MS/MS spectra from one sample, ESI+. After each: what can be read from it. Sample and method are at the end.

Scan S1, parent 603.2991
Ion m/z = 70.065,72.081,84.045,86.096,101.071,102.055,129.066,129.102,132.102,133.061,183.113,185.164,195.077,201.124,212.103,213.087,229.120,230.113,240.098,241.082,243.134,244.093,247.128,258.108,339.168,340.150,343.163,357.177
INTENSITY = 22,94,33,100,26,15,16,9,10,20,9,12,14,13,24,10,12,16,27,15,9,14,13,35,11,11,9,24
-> Likely formula C25H42N6O11 ([M+H]+, ion C25H43N6O11+). (p = 0.97). RT 3.2 min.
Structure candidates for C25H42N6O11 [M+H]+, most likely first: CC(C)CC(NC(=O)C(NC(=O)C(CCC(=O)O)NC(=O)C(N)CCC(N)=O)C(C)C)C(=O)NC(CC(=O)O)C(=O)O (in silico), p=0.12; CC(C)CC(NC(=O)C(NC(=O)C(CCC(N)=O)NC(=O)C(N)CCC(=O)O)C(C)C)C(=O)NC(CC(=O)O)C(=O)O (in silico), p=0.03; not listed, p=0.85

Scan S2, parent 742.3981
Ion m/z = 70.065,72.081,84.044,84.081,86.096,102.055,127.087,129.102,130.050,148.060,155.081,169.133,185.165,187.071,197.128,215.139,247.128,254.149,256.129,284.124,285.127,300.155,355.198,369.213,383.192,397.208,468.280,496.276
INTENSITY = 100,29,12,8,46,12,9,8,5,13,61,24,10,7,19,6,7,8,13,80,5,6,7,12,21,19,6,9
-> Likely formula C33H55N7O12 ([M+H]+, ion C33H56N7O12+). (p = 0.97). RT 3.8 min.
Structure candidates for C33H55N7O12 [M+H]+, most likely first: CCC(C)C(NC(=O)C(CCC(=O)O)NC(=O)CNC(=O)C1CCCN1C(=O)C(N)C(C)C)C(=O)NC(C(=O)NC(CCC(=O)O)C(=O)O)C(C)C, p=0.43; CC(C)CC(NC(=O)C(CCC(=O)O)NC(=O)CNC(=O)C1CCCN1C(=O)C(N)C(C)C)C(=O)NC(C(=O)NC(CCC(=O)O)C(=O)O)C(C)C (in silico), p=0.03; not listed, p=0.54

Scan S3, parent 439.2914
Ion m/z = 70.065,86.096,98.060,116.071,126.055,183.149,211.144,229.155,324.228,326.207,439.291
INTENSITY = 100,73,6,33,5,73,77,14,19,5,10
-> Likely formula C22H38N4O5 ([M+H]+, ion C22H39N4O5+). Likely class: Polypeptides. (p = 0.97). RT 4.2 min.
Structure candidates for C22H38N4O5 [M+H]+, most likely first: CC(C)CC(N)C(=O)N1CCCC1C(=O)N1CCCC1C(=O)NC(CC(C)C)C(=O)O, p=0.04; CCC(C)C(NC(=O)C1CCCN1C(=O)C1CCCN1C(=O)C(N)CC(C)C)C(=O)O (in silico), p=0.04; CCC(C)C(N)C(=O)N1CCCC1C(=O)N1CCCC1C(=O)NC(C(=O)O)C(C)CC (in silico), p=0.03; CCC(C)C(N)C(=O)N1CCCC1C(=O)N1CCCC1C(=O)NC(CC(C)C)C(=O)O (in silico), p=0.03; not listed, p=0.86

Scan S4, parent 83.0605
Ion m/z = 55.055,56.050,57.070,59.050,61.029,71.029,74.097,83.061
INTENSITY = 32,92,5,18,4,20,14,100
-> Likely formula C4H6N2 ([M+H]+, ion C4H7N2+). (p = 0.96). RT 4.2 min.
Structure candidates for C4H6N2 [M+H]+, most likely first: Fomepizole, Cc1cn[nH]c1, p=0.48; 4-methylimidazole, Cc1cnc[nH]1, p=0.06; not listed, p=0.46

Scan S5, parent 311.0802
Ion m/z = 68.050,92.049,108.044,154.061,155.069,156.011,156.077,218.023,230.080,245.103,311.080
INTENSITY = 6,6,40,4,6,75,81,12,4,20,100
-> Putatively Sulfadimethoxine (C12H14N4O4S, [M+H]+): COc1cc(NS(=O)(=O)c2ccc(N)cc2)nc(OC)n1 Could also be Sulfadoxine (COc1ncnc(NS(=O)(=O)c2ccc(N)cc2)c1OC). Compound class: Benzenoids / Benzene and substituted derivatives. RT 4.9 min.

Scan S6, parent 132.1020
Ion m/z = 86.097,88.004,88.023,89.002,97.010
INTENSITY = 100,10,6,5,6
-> Likely formula C6H13NO2 ([M+H]+, ion C6H14NO2+). Likely class: Carboxylic acids and derivatives. (p = 0.98). RT 5.2 min.
Structure candidates for C6H13NO2 [M+H]+, most likely first: Leucine, CC(C)CC(N)C(=O)O, p=0.08; Isoleucine, CCC(C)C(N)C(=O)O, p=0.06; Norleucine, CCCCC(N)C(=O)O, p=0.04; not listed, p=0.82

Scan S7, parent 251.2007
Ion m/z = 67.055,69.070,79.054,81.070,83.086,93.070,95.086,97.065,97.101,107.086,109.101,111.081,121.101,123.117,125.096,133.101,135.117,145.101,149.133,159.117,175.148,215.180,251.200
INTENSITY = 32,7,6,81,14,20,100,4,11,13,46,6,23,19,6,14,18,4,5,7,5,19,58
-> Ion formula C16H27O2+; adduct and structure open. Likely class: Fatty Acyls. (p = 1.00). RT 5.4 min.

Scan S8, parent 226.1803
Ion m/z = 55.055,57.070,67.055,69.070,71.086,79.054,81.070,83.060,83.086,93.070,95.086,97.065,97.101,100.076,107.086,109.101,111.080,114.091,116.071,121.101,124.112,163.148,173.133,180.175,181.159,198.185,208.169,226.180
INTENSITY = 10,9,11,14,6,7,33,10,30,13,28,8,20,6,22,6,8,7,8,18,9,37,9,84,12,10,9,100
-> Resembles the [M+H-H2O]+ spectrum of FA 13:1;O2 (m/z 227.1642); the precursor differs by +HN -O. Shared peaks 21, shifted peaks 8. That gives C13H24NO2+. Reads as O replaced by NH (such as acid to amide). The scaffold is a hypothesis. RT 5.5 min.

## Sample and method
Source: Escherichia coli
MS platform: Q Exactive
Preparation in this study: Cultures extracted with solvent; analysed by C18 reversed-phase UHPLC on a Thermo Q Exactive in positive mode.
Method: C18 RP-UHPLC positive, Q Exactive
Data set: cheese cultures - Jan 2018
